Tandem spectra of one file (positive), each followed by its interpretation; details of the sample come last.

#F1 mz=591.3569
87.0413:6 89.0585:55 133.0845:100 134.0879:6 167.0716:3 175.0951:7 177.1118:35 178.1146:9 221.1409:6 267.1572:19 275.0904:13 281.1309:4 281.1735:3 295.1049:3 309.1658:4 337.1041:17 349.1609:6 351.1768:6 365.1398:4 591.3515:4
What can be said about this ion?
[M+H]+ of C26H54O14. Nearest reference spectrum HO-PEG13-OH, C(O)COCCOCCOCCOCCOCCOCCOCCOCCOCCOCCOCCOCCO; the fit is partial, so an isomer is as likely. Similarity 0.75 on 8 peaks. RT 3.4 min.
Peak assignments: 221.1409 C10H21O5+; 177.1118 C8H17O4+; 175.0951 C8H15O4+; 133.0845 C6H13O3+; 89.0585 C4H9O2+

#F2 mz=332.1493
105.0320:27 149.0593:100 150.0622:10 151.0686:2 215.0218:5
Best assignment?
C18H18O5, seen as [M+NH4]+; assigned to Diethylene glycol dibenzoate, O=C(OCCOCCOC(=O)c1ccccc1)c1ccccc1. Class: Benzene and substituted derivatives. Estimated probability 0.97. RT 1.4 min.
Ranked candidates for C18H18O5 [M+NH4]+: Diethylene glycol dibenzoate, O=C(OCCOCCOC(=O)c1ccccc1)c1ccccc1, p=97%; not listed, p=3%
Peak assignments: 149.0593 C9H9O2+; 105.0320 C7H5O+ benzoyl

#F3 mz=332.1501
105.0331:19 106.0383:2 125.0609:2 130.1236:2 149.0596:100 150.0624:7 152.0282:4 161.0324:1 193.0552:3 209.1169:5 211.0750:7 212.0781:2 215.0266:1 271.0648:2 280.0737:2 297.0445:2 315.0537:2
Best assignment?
C18H18O5, seen as [M+NH4]+; assigned to Diethylene glycol dibenzoate, O=C(OCCOCCOC(=O)c1ccccc1)c1ccccc1. Class: Benzene and substituted derivatives. Estimated probability 0.95. RT 4.4 min.
Ranked candidates for C18H18O5 [M+NH4]+: Diethylene glycol dibenzoate, O=C(OCCOCCOC(=O)c1ccccc1)c1ccccc1, p=95%; not listed, p=5%
Peak assignments: 211.0750 C14H11O2+; 209.1169 C12H17O3+; 149.0596 C9H9O2+; 105.0331 C7H5O+ benzoyl

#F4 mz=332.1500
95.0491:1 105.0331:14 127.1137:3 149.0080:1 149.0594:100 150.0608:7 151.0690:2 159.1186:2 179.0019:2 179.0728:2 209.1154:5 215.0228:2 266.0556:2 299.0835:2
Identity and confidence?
C18H18O5, seen as [M+NH4]+; assigned to Diethylene glycol dibenzoate, O=C(OCCOCCOC(=O)c1ccccc1)c1ccccc1. Class: Benzene and substituted derivatives. Estimated probability 0.96. RT 4.3 min.
Ranked candidates for C18H18O5 [M+NH4]+: Diethylene glycol dibenzoate, O=C(OCCOCCOC(=O)c1ccccc1)c1ccccc1, p=96%; not listed, p=4%
Peak assignments: 209.1154 C12H17O3+; 149.0594 C9H9O2+; 105.0331 C7H5O+ benzoyl

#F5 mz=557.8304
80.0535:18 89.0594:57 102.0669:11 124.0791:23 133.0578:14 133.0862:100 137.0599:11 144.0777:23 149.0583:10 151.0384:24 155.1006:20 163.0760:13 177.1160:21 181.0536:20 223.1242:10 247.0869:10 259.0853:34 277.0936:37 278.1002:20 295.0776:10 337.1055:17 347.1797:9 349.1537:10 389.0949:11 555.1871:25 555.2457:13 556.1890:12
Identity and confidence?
Unassigned. RT 4.0 min.

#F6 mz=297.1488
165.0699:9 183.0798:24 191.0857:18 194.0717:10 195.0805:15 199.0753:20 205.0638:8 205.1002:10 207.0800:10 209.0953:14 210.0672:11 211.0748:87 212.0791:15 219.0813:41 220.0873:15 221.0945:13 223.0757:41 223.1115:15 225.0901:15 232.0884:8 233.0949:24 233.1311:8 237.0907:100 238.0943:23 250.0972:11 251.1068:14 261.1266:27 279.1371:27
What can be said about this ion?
C19H21O3+; most likely C19H20O3 as [M+H]+. No structure assigned. Estimated probability 0.92. RT 3.6 min.
Peak assignments: 279.1371 C19H19O2+; 261.1266 C19H17O+; 251.1068 C17H15O2+; 237.0907 C16H13O2+; 233.1311 C18H17+; 233.0949 C17H13O+; 225.0901 C15H13O2+; 223.1115 C16H15O+; 223.0757 C15H11O2+; 221.0945 C16H13O+; 219.0813 C16H11O+; 211.0748 C14H11O2+; 209.0953 C15H13O+; 207.0800 C15H11O+; 205.1002 C16H13+; 199.0753 C13H11O2+; 195.0805 C14H11O+; 191.0857 C15H11+; 183.0798 C13H11O+; 165.0699 C13H9+

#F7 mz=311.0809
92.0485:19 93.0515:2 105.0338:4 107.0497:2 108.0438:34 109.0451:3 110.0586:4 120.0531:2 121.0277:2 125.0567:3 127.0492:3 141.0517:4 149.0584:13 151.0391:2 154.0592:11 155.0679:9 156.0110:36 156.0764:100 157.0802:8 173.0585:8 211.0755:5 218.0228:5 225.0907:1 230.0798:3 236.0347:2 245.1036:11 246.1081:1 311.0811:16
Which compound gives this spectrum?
Level 2: Sulfadimethoxine | C12H14N4O4S | [M+H]+ | COc1cc(NS(=O)(=O)c2ccc(N)cc2)nc(OC)n1 Could also be Sulfadoxine (COc1ncnc(NS(=O)(=O)c2ccc(N)cc2)c1OC). Belongs to Benzenoids > Benzene and substituted derivatives. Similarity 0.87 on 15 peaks. RT 3.9 min.
Peak assignments: 311.0811 precursor; 245.1036 C12H13N4O2+; 218.0228 C6H8N3O4S+; 156.0764 C6H10N3O2+; 156.0110 C6H6NO2S+; 127.0492 C5H7N2O2+; 125.0567 C2H9N2O4+; 108.0438 C6H6NO+; 92.0485 C6H6N+

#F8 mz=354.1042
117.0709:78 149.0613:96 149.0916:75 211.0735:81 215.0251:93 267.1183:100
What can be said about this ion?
Not annotated. RT 5.1 min.

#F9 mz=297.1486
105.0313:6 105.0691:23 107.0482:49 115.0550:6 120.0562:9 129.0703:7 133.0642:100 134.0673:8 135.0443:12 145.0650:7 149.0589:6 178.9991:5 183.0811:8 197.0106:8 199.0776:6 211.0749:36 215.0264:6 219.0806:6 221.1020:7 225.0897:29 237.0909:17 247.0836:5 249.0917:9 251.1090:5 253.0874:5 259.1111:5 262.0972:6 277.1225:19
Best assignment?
The ion is C19H21O3+. Estimated probability 1.00. RT 4.2 min.
Peak assignments: 253.0874 C16H13O3+; 251.1090 C17H15O2+; 249.0917 C17H13O2+; 237.0909 C16H13O2+; 225.0897 C15H13O2+; 219.0806 C16H11O+; 211.0749 C14H11O2+; 199.0776 C13H11O2+; 183.0811 C13H11O+; 149.0589 C9H9O2+; 145.0650 C10H9O+; 135.0443 C8H7O2+; 133.0642 C9H9O+; 129.0703 C10H9+; 115.0550 C9H7+; 107.0482 C7H7O+; 105.0691 C8H9+

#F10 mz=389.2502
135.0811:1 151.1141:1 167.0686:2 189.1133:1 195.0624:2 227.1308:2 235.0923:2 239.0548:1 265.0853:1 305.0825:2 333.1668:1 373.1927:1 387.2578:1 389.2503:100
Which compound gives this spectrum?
Unassigned. RT 4.2 min.

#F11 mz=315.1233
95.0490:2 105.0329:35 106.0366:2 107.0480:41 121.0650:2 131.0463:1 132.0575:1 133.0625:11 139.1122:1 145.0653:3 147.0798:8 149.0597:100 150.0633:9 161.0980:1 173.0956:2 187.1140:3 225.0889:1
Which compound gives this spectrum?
C18H18O5, seen as [M+H]+; assigned to Diethylene glycol dibenzoate, O=C(OCCOCCOC(=O)c1ccccc1)c1ccccc1. Class: Benzene and substituted derivatives. Estimated probability 0.91. RT 4.0 min.
Ranked candidates for C18H18O5 [M+H]+: Diethylene glycol dibenzoate, O=C(OCCOCCOC(=O)c1ccccc1)c1ccccc1, p=91%; not listed, p=9%
Peak assignments: 149.0597 C9H9O2+; 147.0798 C10H11O+; 107.0480 C7H7O+; 105.0329 C7H5O+ benzoyl

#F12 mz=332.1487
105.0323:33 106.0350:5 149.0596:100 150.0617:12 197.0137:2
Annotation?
C18H18O5, seen as [M+NH4]+; assigned to Diethylene glycol dibenzoate, O=C(OCCOCCOC(=O)c1ccccc1)c1ccccc1. Class: Benzene and substituted derivatives. Estimated probability 0.97. RT 1.5 min.
Ranked candidates for C18H18O5 [M+NH4]+: Diethylene glycol dibenzoate, O=C(OCCOCCOC(=O)c1ccccc1)c1ccccc1, p=97%; not listed, p=3%
Peak assignments: 149.0596 C9H9O2+; 105.0323 C7H5O+ benzoyl

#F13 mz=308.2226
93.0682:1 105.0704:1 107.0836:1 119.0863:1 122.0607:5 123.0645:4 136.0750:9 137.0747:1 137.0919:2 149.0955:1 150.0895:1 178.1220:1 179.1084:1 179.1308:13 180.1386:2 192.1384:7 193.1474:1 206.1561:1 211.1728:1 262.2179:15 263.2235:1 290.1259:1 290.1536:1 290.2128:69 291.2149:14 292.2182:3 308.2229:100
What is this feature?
C18H30NO3+; most likely C18H29NO3 as [M+H]+. No structure assigned. Class: Pyridines and derivatives. Estimated probability 1.00. RT 4.2 min.
Peak assignments: 308.2229 precursor; 290.2128 C18H28NO2+; 262.2179 C17H28NO+; 192.1384 C12H18NO+; 136.0750 C8H10NO+; 122.0607 C7H8NO+

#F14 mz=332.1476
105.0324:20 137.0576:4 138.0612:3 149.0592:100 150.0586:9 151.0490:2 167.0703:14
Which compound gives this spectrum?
C18H18O5, seen as [M+NH4]+; assigned to Diethylene glycol dibenzoate, O=C(OCCOCCOC(=O)c1ccccc1)c1ccccc1. Class: Benzene and substituted derivatives. Estimated probability 0.96. RT 2.4 min.
Ranked candidates for C18H18O5 [M+NH4]+: Diethylene glycol dibenzoate, O=C(OCCOCCOC(=O)c1ccccc1)c1ccccc1, p=96%; not listed, p=4%
Peak assignments: 167.0703 C9H11O3+; 149.0592 C9H9O2+; 105.0324 C7H5O+ benzoyl

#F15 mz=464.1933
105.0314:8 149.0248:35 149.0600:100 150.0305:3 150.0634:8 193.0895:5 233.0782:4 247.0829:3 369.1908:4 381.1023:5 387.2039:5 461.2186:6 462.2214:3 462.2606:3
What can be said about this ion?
C23H30NO9+; most likely C23H26O9 as [M+NH4]+. No structure assigned. Class: Benzene and substituted derivatives. Estimated probability 0.96. RT 5.2 min.
Ranked candidates for C23H26O9 [M+NH4]+: O=C(OCCOCCOC(=O)c1ccccc1C(=O)OCCOCCO)c1ccccc1 (in silico), p=23%; not listed, p=77%
Peak assignments: 149.0600 C9H9O2+; 149.0248 C8H5O3+

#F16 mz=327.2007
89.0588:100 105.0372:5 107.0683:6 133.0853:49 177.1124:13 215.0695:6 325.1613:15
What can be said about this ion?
C14H30O8, seen as [M+H]+; assigned to heptaethylene glycol, OCCOCCOCCOCCOCCOCCOCCO. Class: Organooxygen compounds. Estimated probability 0.97. RT 2.6 min.
Ranked candidates for C14H30O8 [M+H]+: heptaethylene glycol, OCCOCCOCCOCCOCCOCCOCCO, p=97%; not listed, p=3%
Peak assignments: 177.1124 C8H17O4+; 133.0853 C6H13O3+; 89.0588 C4H9O2+

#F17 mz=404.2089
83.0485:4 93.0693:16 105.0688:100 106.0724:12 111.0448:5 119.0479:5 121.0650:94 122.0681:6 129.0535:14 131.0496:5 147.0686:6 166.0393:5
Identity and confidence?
C22H30NO6+; most likely C22H26O6 as [M+NH4]+. No structure assigned. Estimated probability 0.95. RT 5.3 min.
Ranked candidates for C22H26O6 [M+NH4]+: Cc1ccc(C2OC3COC(c4ccc(C)cc4)OC3C(C(O)CO)O2)cc1, p=47%; Cc1ccc(C2OCC(C(O)C(O)C3COC(c4ccc(C)cc4)O3)O2)cc1, p=9%; Cc1ccccc1C1OC2COC(c3ccccc3C)OC2C(C(O)CO)O1, p=4%; Cc1ccc(C2OCC(C3OC(c4ccc(C)cc4)OC3C(O)CO)O2)cc1, p=3%; not listed, p=37%
Peak assignments: 131.0496 C9H7O+; 129.0535 C6H9O3+; 121.0650 C8H9O+; 119.0479 C8H7O+; 111.0448 C6H7O2+; 105.0688 C8H9+; 93.0693 C7H9+; 83.0485 C5H7O+

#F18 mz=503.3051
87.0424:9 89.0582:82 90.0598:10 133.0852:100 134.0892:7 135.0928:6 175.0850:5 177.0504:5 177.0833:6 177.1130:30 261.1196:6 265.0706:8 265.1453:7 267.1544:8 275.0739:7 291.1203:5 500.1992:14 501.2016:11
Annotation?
C22H46O12, seen as [M+H]+; assigned to undecaethylene glycol, OCCOCCOCCOCCOCCOCCOCCOCCOCCOCCOCCO. Class: Organooxygen compounds. Estimated probability 0.92. RT 3.2 min.
Ranked candidates for C22H46O12 [M+H]+: undecaethylene glycol, OCCOCCOCCOCCOCCOCCOCCOCCOCCOCCOCCO, p=92%; not listed, p=8%
Peak assignments: 265.1453 C15H21O4+; 177.1130 C8H17O4+; 133.0852 C6H13O3+; 89.0582 C4H9O2+; 87.0424 C4H7O2+

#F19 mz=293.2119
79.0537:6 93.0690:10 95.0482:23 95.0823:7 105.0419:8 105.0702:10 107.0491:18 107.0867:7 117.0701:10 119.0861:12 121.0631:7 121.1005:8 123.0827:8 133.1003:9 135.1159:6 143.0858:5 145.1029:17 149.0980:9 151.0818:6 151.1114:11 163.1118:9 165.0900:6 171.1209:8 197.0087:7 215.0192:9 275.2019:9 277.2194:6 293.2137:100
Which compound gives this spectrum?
The ion is C18H29O3+. Estimated probability 1.00. RT 5.0 min.
Peak assignments: 293.2137 precursor; 275.2019 C18H27O2+; 165.0900 C10H13O2+; 163.1118 C11H15O+; 151.1114 C10H15O+; 149.0980 C10H13O+; 145.1029 C11H13+; 143.0858 C11H11+; 135.1159 C10H15+; 133.1003 C10H13+; 121.1005 C9H13+; 119.0861 C9H11+; 117.0701 C9H9+; 107.0867 C8H11+; 107.0491 C7H7O+; 105.0702 C8H9+; 95.0482 C6H7O+; 93.0690 C7H9+; 79.0537 C6H7+

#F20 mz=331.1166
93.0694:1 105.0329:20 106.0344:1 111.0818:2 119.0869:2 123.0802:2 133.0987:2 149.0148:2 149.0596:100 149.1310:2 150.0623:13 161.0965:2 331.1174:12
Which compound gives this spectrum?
C18H19O6+; most likely C18H18O6 as [M+H]+. No structure assigned. Class: Benzene and substituted derivatives. Estimated probability 0.93. RT 4.8 min.
Ranked candidates for C18H18O6 [M+H]+: O=C(OCCOOCCOC(=O)c1ccccc1)c1ccccc1 (in silico), p=11%; O=C(OCCOCCOC(=O)c1ccccc1O)c1ccccc1 (in silico), p=4%; not listed, p=85%
Peak assignments: 331.1174 precursor; 149.0596 C9H9O2+; 105.0329 C7H5O+

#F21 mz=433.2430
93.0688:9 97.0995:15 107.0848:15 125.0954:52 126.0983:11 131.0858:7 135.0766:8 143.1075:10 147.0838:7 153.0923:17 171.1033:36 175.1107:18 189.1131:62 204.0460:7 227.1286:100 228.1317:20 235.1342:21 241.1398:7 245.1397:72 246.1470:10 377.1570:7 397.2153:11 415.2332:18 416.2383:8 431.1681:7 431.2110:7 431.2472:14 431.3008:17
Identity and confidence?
Best ion formula, uncertain: C21H37O9+. RT 4.9 min.
Peak assignments: 415.2332 C21H35O8+; 245.1397 C12H21O5+; 235.1342 C14H19O3+; 227.1286 C12H19O4+; 189.1131 C9H17O4+; 175.1107 C12H15O+; 171.1033 C9H15O3+; 153.0923 C9H13O2+; 143.1075 C8H15O2+; 131.0858 C10H11+; 125.0954 C8H13O+; 107.0848 C8H11+; 97.0995 C7H13+; 93.0688 C7H9+

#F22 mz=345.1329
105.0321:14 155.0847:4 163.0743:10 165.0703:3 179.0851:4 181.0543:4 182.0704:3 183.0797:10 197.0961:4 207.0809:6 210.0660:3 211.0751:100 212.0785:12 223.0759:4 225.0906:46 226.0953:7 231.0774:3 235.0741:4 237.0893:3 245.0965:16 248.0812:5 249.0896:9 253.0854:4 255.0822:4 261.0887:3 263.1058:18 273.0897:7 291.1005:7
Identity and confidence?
C19H21O6+; most likely C19H20O6 as [M+H]+. No structure assigned. Estimated probability 0.94. RT 3.1 min.
Ranked candidates for C19H20O6 [M+H]+: carpinontriol B, O=C1CCc2ccc(O)c(c2)-c2cc(ccc2O)CC(O)C(O)C1O, p=13%; Carpinontriol A, O=C1CC(O)C(O)Cc2ccc(O)c(c2)-c2cc(ccc2O)CC1O, p=11%; O=C1CC(O)Cc2ccc(O)c(c2)-c2cc(ccc2O)CC(O)C1O, p=4%; not listed, p=72%
Peak assignments: 291.1005 C19H15O3+; 273.0897 C19H13O2+; 263.1058 C18H15O2+; 249.0896 C17H13O2+; 245.0965 C18H13O+; 235.0741 C16H11O2+; 225.0906 C15H13O2+; 223.0759 C15H11O2+; 211.0751 C14H11O2+; 207.0809 C15H11O+; 183.0797 C13H11O+; 179.0851 C14H11+; 163.0743 C10H11O2+; 155.0847 C12H11+; 105.0321 C7H5O+

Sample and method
Source: Homo sapiens
Mass spectrometer: maXis
Preparation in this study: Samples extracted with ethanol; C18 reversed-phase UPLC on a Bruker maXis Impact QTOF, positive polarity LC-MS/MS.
Method: C18 RP-UPLC maXis Impact positive mode
Material: skin swab
Clinical group: healthy late preterm infant
